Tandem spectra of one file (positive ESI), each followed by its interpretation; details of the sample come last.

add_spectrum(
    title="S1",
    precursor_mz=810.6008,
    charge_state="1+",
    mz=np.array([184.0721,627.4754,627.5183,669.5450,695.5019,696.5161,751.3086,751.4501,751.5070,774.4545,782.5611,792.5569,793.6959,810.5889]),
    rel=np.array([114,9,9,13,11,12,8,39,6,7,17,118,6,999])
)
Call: Level 3: PC 38:4 | C46H84NO8P | [M+H]+. RT = 271 s.
Peak assignments: 696.5161: C43H71NO4P+; 695.5019: C40H72O7P+; 627.4754: C36H68O6P+

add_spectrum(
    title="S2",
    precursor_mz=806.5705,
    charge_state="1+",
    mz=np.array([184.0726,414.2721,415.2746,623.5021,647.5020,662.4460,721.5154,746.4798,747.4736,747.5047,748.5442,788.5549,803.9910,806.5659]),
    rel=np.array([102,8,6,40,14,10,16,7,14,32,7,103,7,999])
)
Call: Fragments are those of a phosphatidylcholine. Mass fits PC 38:6, C46H80NO8P, as [M+H]+. RT = 291 s.
Peak assignments: 806.5659: C46H81NO8P+ precursor; 721.5154: C42H74O7P+; 184.0726: C5H15NO4P+

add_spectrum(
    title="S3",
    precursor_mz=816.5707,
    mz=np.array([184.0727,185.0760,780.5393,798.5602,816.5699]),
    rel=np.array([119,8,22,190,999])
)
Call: Not annotated. RT = 224 s

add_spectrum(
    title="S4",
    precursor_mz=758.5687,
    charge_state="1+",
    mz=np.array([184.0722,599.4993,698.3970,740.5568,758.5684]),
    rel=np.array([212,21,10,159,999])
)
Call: Level 3: PC 34:2 | C42H80NO8P | [M+H]+. Only the total of carbons and double bonds is known. RT = 283 s.
Peak assignments: 758.5684: C42H81NO8P+ precursor; 740.5568: C42H79NO7P+; 184.0722: C9H12O4+•

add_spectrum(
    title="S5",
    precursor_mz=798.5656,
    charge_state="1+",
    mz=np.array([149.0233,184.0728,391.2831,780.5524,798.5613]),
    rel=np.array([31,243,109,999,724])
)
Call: C44H81NO9P+; most likely C44H80NO9P as [M+H]+. No structure assigned. RT = 275 s.
Peak assignments: 798.5613: C44H81NO9P+ precursor; 780.5524: C44H79NO8P+; 391.2831: C24H39O4+; 184.0728: C5H15NO4P+

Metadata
Run type: pooled QC
Title: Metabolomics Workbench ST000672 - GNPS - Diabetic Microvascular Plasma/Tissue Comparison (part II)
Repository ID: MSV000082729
